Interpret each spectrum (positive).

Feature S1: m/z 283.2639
- Less abundant: 195.1756 [C13H23O+ (C5H12O lost)]; 191.1798; 181.1600 [C12H21O+]; 167.1447; 163.1504; 153.1266; 149.1341; 143.1063 [C8H15O2+]; 125.0940; 121.1013 [C9H13+]; 111.0807 [C7H11O+]; 109.1007 [C8H13+]; 97.1014 [C7H13+]; 97.0655 [C6H9O+]; 95.0850 [C7H11+]; 83.0857 [C6H11+]; 81.0698 [C6H9+]
- Abundant: 265.2525 [C18H33O+ (H2O lost)]; 247.2427 [C18H31+ (2 H2O lost)]; 139.1121 [C9H15O+]; 135.1171 [C10H15+]; 85.1017 [C6H13+]
Interpretation: Ion formula C18H35O2+; adduct and structure open. Retention time: 6.5 min.

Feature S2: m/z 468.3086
- Low abundance: 466.3404; 451.1994; 379.2224; 365.2717 [C22H37O4+]; 334.1881; 287.1933; 283.1389; 199.1655; 177.1050; 155.0095; 145.0981
- Less abundant: 465.2812; 451.3008; 407.2554 [C20H40O6P+ (C2H7NO lost)]; 347.2279; 329.2955; 296.2939 [C19H38NO+]; 216.0631 [C5H15NO6P+]
- Abundant: 468.3088 [C22H47NO7P+ (precursor)]; 450.2978 [C22H45NO6P+ (H2O lost)]; 328.2948; 327.2886 [C20H39O3+]
Interpretation: Level 3: LPE 17:0 | C22H46NO7P | [M+H]+. Branching and the place of the chain on the backbone are not determined. Retention time: 6.1 min.

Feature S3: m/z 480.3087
- Low abundance: 463.2934; 419.2552 [C21H40O6P+ (C2H7NO lost)]; 341.2993; 216.0624 [C5H15NO6P+]
- Less abundant: 462.2989 [C23H45NO6P+ (H2O lost)]; 340.2929; 308.2938 [C20H38NO+]
- Abundant: 480.3076 [C23H47NO7P+ (precursor)]; 339.2894 [C21H39O3+]
Interpretation: Lipid: LPE 18:1 (C23H46NO7P, [M+H]+). Retention time: 5.9 min.

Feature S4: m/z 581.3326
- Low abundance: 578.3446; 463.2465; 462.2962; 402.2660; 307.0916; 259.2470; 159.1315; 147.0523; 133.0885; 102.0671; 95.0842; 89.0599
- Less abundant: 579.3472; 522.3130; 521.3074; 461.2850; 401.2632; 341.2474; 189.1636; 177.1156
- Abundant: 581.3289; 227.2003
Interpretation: No confident match or formula. Retention time: 6.7 min.

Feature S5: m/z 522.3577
- Low abundance: 466.2544; 403.2625 [C21H40O5P+]; 354.3021 [C21H40NO3+]; 339.2903 [C21H39O3+]; 247.2351; 227.1938; 185.0786; 166.0920; 133.0974; 125.1335 [C9H17+]; 125.0007 [C2H6O4P+]
- Less abundant: 465.2506; 463.2691; 443.2705; 353.3046 [C22H41O3+]; 147.1169 [C11H15+]; 104.1063 [C5H14NO+]; 89.0611; 86.0957 [C5H12N+]
- Abundant: 522.3567 [C26H53NO7P+ (precursor)]; 203.1787 [C15H23+]; 184.0727 [C5H15NO4P+]
Interpretation: Level 3: LPC 18:1 | C26H52NO7P | [M+H]+. The chain is known only by its carbons and double bonds. Retention time: 6.0 min.

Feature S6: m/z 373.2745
- Low abundance: 371.2797; 371.2441; 337.2480; 319.2371; 297.2227 [C21H29O+ (C3H8O2 lost)]; 249.1896; 217.1653; 194.1253; 187.1132 [C13H15O+]; 171.1215; 162.1403; 147.1181 [C11H15+]; 135.1213; 131.0886; 123.0814 [C8H11O+]; 121.1022 [C9H13+]; 87.0453; 83.0490 [C5H7O+]
- Less abundant: 355.2641 [C24H35O2+ (H2O lost)]; 109.0652 [C7H9O+]; 97.0651 [C6H9O+]
- Abundant: 373.2734 [C24H37O3+ (precursor)]
Interpretation: Ion formula C24H37O3+; adduct and structure open. Likely class: Steroids and steroid derivatives. Retention time: 5.9 min.
Candidates for C24H36O3 [M+H]+, with the chance of each: CC(=O)OCC(C)C1CCC2C3CCC4=CC(=O)CCC4(C)C3CCC12C, p=0.10; CC1(C)OCC(C2CCC3C4CCC5=CC(=O)CCC5(C)C4CCC23C)O1, p=0.05; CC(C)OCC(=O)C1CCC2C3CCC4=CC(=O)CCC4(C)C3CCC12C, p=0.05; other, p=0.80

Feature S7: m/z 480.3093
- Low abundance: 463.3049; 216.0620
- Less abundant: 462.2986 [C23H45NO6P+ (H2O lost)]; 419.2547 [C21H40O6P+ (C2H7NO lost)]; 340.2941; 308.2964 [C20H38NO+]
- Abundant: 480.3091 [C23H47NO7P+ (precursor)]; 339.2899 [C21H39O3+]
Interpretation: lysophosphatidylethanolamine; LPE 18:1; C23H46NO7P; [M+H]+. Retention time: 5.9 min.

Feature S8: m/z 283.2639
- Less abundant: 266.2560; 248.2459; 181.1598 [C12H21O+]; 171.1390 [C10H19O2+]; 163.1460; 143.1046; 135.1171 [C10H15+]; 123.1163 [C9H15+]; 121.1012 [C9H13+]; 111.0801 [C7H11O+]; 97.1019 [C7H13+]; 95.0852 [C7H11+]
- Abundant: 265.2521 [C18H33O+ (H2O lost)]; 247.2424 [C18H31+ (2 H2O lost)]; 177.1650; 153.1285 [C10H17O+]; 149.1313; 139.1119 [C9H15O+]; 125.0963 [C8H13O+]; 111.1175 [C8H15+]; 85.1013 [C6H13+]; 83.0855 [C6H11+]
Interpretation: Ion formula C18H35O2+; adduct and structure open. Retention time: 6.4 min.

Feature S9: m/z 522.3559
- Low abundance: 504.3524; 499.2006; 485.3049; 477.1723; 460.2915; 443.2713; 404.9247; 403.2371; 353.6568; 353.2981; 343.2164; 340.2929; 263.8037; 258.1115; 227.2110; 185.0820 [C9H13O4+]; 147.1166 [C11H15+]; 146.0925; 97.1040
- Less abundant: 104.1078 [C5H14NO+]
- Abundant: 522.3541 [C26H53NO7P+ (precursor)]; 184.0722
Interpretation: lysophosphatidylcholine; LPC 18:1; C26H52NO7P; [M+H]+. Retention time: 6.0 min.

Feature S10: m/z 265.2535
- Low abundance: 205.1956 [C15H25+ (C3H8O lost)]; 179.1741; 151.0554; 150.1350; 125.1307; 123.1221; 111.1152; 109.1019 [C8H13+]; 99.1080
- Less abundant: 247.2424 [C18H31+ (H2O lost)]; 190.1486; 163.1490 [C12H19+]; 151.1517; 149.1324 [C11H17+]; 137.1341; 107.0856 [C8H11+]; 97.1008 [C7H13+]; 95.0855 [C7H11+]; 84.0922; 83.0865 [C6H11+]; 81.0706 [C6H9+]
- Abundant: 265.2537 [C18H33O+ (precursor)]
Interpretation: Ion formula C18H33O+; adduct and structure open. Retention time: 6.4 min.

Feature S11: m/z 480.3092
- Low abundance: 463.2968; 419.2578 [C21H40O6P+ (C2H7NO lost)]; 341.2962; 309.2989; 216.0638 [C5H15NO6P+]
- Less abundant: 462.2972 [C23H45NO6P+ (H2O lost)]; 340.2933; 308.2950 [C20H38NO+]
- Abundant: 480.3087 [C23H47NO7P+ (precursor)]; 339.2885 [C21H39O3+]
Interpretation: lysophosphatidylethanolamine; LPE 18:1; C23H46NO7P; [M+H]+. The chain is known only by its carbons and double bonds. Retention time: 6.0 min.

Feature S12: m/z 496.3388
- Low abundance: 494.3194; 465.2736; 446.7880; 417.2361; 377.2253; 340.2897; 327.2875; 254.1419; 223.0796; 177.1123; 173.0202; 151.1618; 125.0011 [C2H6O4P+]; 117.0802; 116.0738; 85.1013 [C6H13+]
- Less abundant: 339.3015; 185.0808 [C9H13O4+]; 104.1090; 86.0948
- Abundant: 496.3407 [C24H51NO7P+ (precursor)]; 184.0731 [C5H15NO4P+]
Interpretation: Ion formula C24H51NO7P+; adduct and structure open. Likely class: Glycerophospholipids. Retention time: 5.9 min.

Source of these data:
Organism: Homo sapiens
Acquired on: maXis impact HD
Run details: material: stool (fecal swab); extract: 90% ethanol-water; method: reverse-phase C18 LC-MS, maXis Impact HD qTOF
Study: American Gut Phase 1 - Metabolomics
